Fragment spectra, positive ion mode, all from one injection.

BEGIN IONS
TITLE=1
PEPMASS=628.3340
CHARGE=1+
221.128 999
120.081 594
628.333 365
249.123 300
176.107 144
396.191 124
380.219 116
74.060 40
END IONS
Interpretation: C32H46N5O8+; most likely C32H45N5O8 as [M+H]+. No structure assigned. Likely class: Carboxylic acids and derivatives. Observed at 458 s.
Peaks:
- m/z 74.060 C3H8NO+
- m/z 120.081 C8H10N+
- m/z 176.107 C11H14NO+
- m/z 221.128 C12H17N2O2+
- m/z 249.123 C13H17N2O3+
- m/z 396.191 C22H26N3O4+
- m/z 628.333 precursor
Structure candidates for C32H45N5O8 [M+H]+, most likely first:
- 0.09 CC(C)CC(NC(=O)C(NC(=O)C(Cc1ccccc1)NC(=O)C(Cc1ccccc1)NC(=O)C(N)C(C)O)C(C)O)C(=O)O (in silico)
- 0.08 CCC(C)C(NC(=O)C(NC(=O)C(Cc1ccccc1)NC(=O)C(Cc1ccccc1)NC(=O)C(N)C(C)O)C(C)O)C(=O)O (in silico)
- 0.83 other

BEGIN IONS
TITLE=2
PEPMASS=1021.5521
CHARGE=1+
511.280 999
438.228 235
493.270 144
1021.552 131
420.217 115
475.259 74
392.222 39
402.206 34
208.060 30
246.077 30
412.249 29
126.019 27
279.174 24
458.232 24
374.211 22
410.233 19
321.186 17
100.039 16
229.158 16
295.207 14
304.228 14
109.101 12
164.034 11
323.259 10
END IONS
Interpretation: The ion is C58H77N4O12+. Observed at 588 s.
Peaks:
- m/z 438.228 C26H32NO5+
- m/z 511.280 C29H39N2O6+
- m/z 1021.552 precursor

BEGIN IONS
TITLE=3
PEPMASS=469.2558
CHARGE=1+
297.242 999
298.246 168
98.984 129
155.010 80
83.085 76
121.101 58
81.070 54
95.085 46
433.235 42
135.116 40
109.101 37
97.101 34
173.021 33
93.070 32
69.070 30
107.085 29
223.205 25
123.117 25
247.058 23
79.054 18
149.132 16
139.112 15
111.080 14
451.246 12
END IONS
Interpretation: The ion is C21H42O9P+. Likely class: Glycerophospholipids. Observed at 627 s.
Peaks:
- m/z 81.070 C6H9+
- m/z 83.085 C6H11+
- m/z 95.085 C7H11+
- m/z 98.984 H4O4P+
- m/z 121.101 C9H13+
- m/z 155.010 C3H8O5P+
- m/z 297.242 C18H33O3+
- m/z 433.235 C21H38O7P+

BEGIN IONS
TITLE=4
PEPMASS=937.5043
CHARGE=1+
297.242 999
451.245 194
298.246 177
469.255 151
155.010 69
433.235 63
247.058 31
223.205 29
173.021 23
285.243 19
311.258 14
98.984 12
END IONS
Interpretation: The ion is C42H83O18P2+. Likely class: Glycerophospholipids. Observed at 629 s.
Peaks:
- m/z 155.010 C3H8O5P+
- m/z 297.242 C18H33O3+

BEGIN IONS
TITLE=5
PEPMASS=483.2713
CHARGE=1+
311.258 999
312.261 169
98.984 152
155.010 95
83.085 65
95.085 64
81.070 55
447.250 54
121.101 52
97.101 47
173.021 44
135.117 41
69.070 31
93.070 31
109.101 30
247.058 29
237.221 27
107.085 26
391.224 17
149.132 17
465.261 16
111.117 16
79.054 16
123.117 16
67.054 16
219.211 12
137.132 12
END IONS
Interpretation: The ion is C22H44O9P+. Likely class: Glycerophospholipids. Observed at 648 s.
Peaks:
- m/z 81.070 C6H9+
- m/z 83.085 C6H11+
- m/z 95.085 C7H11+
- m/z 97.101 C7H13+
- m/z 98.984 H4O4P+
- m/z 121.101 C9H13+
- m/z 135.117 C10H15+
- m/z 155.010 C3H8O5P+
- m/z 173.021 C3H10O6P+
- m/z 311.258 C19H35O3+
- m/z 447.250 C22H40O7P+

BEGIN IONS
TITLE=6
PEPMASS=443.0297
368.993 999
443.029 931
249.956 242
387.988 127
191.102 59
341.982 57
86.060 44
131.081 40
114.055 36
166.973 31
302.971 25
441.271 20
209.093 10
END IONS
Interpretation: Unknown. Observed at 658 s.

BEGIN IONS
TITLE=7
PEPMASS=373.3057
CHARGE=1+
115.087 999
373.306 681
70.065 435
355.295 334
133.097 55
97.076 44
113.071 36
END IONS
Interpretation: C20H41N2O4+; most likely C20H40N2O4 as [M+H]+. No structure assigned. Likely class: Carboxylic acids and derivatives. Observed at 694 s.
Peaks:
- m/z 70.065 C4H8N+
- m/z 97.076 C5H9N2+
- m/z 115.087 C5H11N2O+
- m/z 133.097 C5H13N2O2+
- m/z 355.295 C20H39N2O3+
- m/z 373.306 precursor

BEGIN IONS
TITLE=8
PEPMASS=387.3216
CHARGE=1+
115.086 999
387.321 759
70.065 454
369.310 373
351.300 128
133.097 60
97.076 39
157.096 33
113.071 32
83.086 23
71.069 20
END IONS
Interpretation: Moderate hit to 3-hydroxyhexadecanoyl ornithine, CCCCCCCCCCCCCC(O)CC(=O)NC(CCCN)C(=O)O; C21H42N2O4 as [M+H]+. The formula is firmer than the structure. Could also be (3-hydroxypentadecanoyl)lysine. Observed at 724 s.
Peaks:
- m/z 70.065 C4H8N+
- m/z 83.086 C6H11+
- m/z 113.071 C5H9N2O+
- m/z 115.086 C5H11N2O+
- m/z 133.097 C5H13N2O2+
- m/z 351.300 C21H39N2O2+
- m/z 369.310 C21H41N2O3+
- m/z 387.321 precursor

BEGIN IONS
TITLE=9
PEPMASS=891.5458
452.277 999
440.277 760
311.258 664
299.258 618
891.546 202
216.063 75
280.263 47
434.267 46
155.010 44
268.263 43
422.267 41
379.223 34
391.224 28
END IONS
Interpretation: Unassigned. Observed at 728 s.

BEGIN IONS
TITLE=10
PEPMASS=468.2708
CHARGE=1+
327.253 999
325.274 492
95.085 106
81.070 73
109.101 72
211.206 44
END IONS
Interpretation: The ion is C21H43NO8P+. Likely class: Glycerophospholipids. Observed at 729 s.
Peaks:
- m/z 81.070 C6H9+
- m/z 95.085 C7H11+
- m/z 109.101 C8H13+
- m/z 211.206 C14H27O+
- m/z 325.274 C20H37O3+
- m/z 327.253 C19H35O4+

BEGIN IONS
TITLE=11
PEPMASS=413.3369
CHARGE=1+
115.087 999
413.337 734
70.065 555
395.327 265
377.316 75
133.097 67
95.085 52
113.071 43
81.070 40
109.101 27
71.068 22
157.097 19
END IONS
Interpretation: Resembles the [M+H]+ spectrum of FA 16:1 amide of ornithine (m/z 369.3112); the precursor differs by +C2H4O. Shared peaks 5, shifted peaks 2. Formula C23H44N2O4, [M+H]+. The link is tentative. Observed at 729 s.
Peaks:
- m/z 70.065 C4H8N+
- m/z 81.070 C6H9+
- m/z 95.085 C7H11+
- m/z 109.101 C8H13+
- m/z 115.087 C5H11N2O+
- m/z 133.097 C5H13N2O2+
- m/z 157.097 C7H13N2O2+
- m/z 377.316 C23H41N2O2+
- m/z 395.327 C23H43N2O3+
- m/z 413.337 precursor

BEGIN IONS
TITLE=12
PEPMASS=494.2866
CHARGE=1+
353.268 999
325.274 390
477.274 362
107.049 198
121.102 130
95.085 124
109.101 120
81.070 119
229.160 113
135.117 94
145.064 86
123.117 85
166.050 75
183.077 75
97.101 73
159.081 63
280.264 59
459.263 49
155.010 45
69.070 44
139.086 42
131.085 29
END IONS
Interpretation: The ion is C23H45NO8P+. Likely class: Glycerophospholipids. Observed at 741 s.
Peaks:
- m/z 69.070 C5H9+
- m/z 81.070 C6H9+
- m/z 95.085 C7H11+
- m/z 97.101 C7H13+
- m/z 107.049 C7H7O+
- m/z 109.101 C8H13+
- m/z 121.102 C9H13+
- m/z 123.117 C9H15+
- m/z 135.117 C10H15+
- m/z 145.064 C10H9O+
- m/z 155.010 C3H8O5P+
- m/z 159.081 C11H11O+
- m/z 166.050 C8H8NO3+
- m/z 183.077 C6H16O4P+
- m/z 229.160 C16H21O+
- m/z 280.264 C18H34NO+
- m/z 325.274 C20H37O3+
- m/z 353.268 C21H37O4+

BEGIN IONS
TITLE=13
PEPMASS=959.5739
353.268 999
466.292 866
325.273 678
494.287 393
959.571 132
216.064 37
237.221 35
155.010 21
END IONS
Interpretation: Not annotated. Observed at 744 s.

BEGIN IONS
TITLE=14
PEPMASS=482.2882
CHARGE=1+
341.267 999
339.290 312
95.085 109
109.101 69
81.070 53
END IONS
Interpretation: The ion is C22H45NO8P+. Likely class: Glycerophospholipids. Observed at 761 s.
Peaks:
- m/z 81.070 C6H9+
- m/z 95.085 C7H11+
- m/z 109.101 C8H13+
- m/z 339.290 C21H39O3+
- m/z 341.267 C20H37O4+

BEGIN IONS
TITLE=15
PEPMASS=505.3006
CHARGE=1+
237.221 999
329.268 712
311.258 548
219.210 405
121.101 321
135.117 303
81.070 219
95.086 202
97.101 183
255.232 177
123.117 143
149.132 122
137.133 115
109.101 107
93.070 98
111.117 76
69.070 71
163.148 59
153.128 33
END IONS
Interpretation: C25H45O10+; most likely C25H44O10 as [M+H]+. No structure assigned. Observed at 766 s.
Peaks:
- m/z 69.070 C5H9+
- m/z 81.070 C6H9+
- m/z 93.070 C7H9+
- m/z 95.086 C7H11+
- m/z 97.101 C7H13+
- m/z 109.101 C8H13+
- m/z 111.117 C8H15+
- m/z 121.101 C9H13+
- m/z 123.117 C9H15+
- m/z 135.117 C10H15+
- m/z 137.133 C10H17+
- m/z 149.132 C11H17+
- m/z 163.148 C12H19+
- m/z 219.210 C16H27+
- m/z 237.221 C16H29O+
- m/z 255.232 C16H31O2+
- m/z 311.258 C19H35O3+
- m/z 329.268 C19H37O4+

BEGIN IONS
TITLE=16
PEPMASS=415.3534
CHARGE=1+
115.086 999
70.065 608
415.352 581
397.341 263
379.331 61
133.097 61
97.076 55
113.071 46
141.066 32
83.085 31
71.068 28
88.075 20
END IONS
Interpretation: C23H47N2O4+; most likely C23H46N2O4 as [M+H]+. No structure assigned. Likely class: Carboxylic acids and derivatives. Observed at 769 s.
Peaks:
- m/z 70.065 C4H8N+
- m/z 97.076 C5H9N2+
- m/z 113.071 C5H9N2O+
- m/z 115.086 C5H11N2O+
- m/z 133.097 C5H13N2O2+
- m/z 379.331 C23H43N2O2+
- m/z 397.341 C23H45N2O3+
- m/z 415.352 precursor
Structure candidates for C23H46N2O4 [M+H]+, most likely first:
- 0.19 3-hydroxyoctadecanoyl ornithine, CCCCCCCCCCCCCCCC(O)CC(=O)NC(CCCN)C(=O)O
- 0.81 other

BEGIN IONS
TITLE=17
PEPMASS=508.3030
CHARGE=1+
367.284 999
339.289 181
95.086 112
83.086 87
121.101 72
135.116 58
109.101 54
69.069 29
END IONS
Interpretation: The ion is C24H47NO8P+. Likely class: Glycerophospholipids. Observed at 775 s.
Peaks:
- m/z 83.086 C6H11+
- m/z 95.086 C7H11+
- m/z 109.101 C8H13+
- m/z 121.101 C9H13+
- m/z 135.116 C10H15+
- m/z 339.289 C21H39O3+
- m/z 367.284 C22H39O4+

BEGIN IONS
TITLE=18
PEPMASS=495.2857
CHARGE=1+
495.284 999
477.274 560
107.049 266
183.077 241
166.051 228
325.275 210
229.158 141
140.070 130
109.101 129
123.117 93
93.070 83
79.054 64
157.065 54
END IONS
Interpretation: C29H39N2O5+; most likely C29H38N2O5 as [M+H]+. No structure assigned. Observed at 793 s.
Peaks:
- m/z 79.054 C6H7+
- m/z 93.070 C7H9+
- m/z 107.049 C7H7O+
- m/z 109.101 C8H13+
- m/z 123.117 C9H15+
- m/z 140.070 C7H10NO2+
- m/z 157.065 C11H9O+
- m/z 166.051 C8H8NO3+
- m/z 183.077 C8H11N2O3+
- m/z 229.158 C16H21O+
- m/z 477.274 C29H37N2O4+
- m/z 495.284 precursor
Structure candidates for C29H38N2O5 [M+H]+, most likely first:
- 0.16 Ikarugamycin epoxide, CCC1C(C)CC2C3CC4C=CC(O)=C5C(=O)NC(CCCNC(=O)C=CCC4C3C3OC3C12)C5=O
- 0.04 10-epi-xanthobaccin C, CCC1CC2CC3C4CC=CC(=O)NCCCC5NC(=O)C(=C(O)C=CC4CC(=O)C3C2C1C)C5=O
- 0.03 pactamide D, CCC1=CC2CC3C4CC=CC(=O)NCCCC5NC(=O)C(=C5O)C(=O)C=CC4CCC3C2C1CO
- 0.77 other

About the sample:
Organism: Pseudoalteromonas
Instrument: impact II
Preparation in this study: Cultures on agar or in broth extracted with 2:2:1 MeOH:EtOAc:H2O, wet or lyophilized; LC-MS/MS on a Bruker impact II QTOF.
Strain: DL2-H6
Extract: Lyophilized
Medium: agar
Project: Bacterial Isolates from Scleractinia Coral
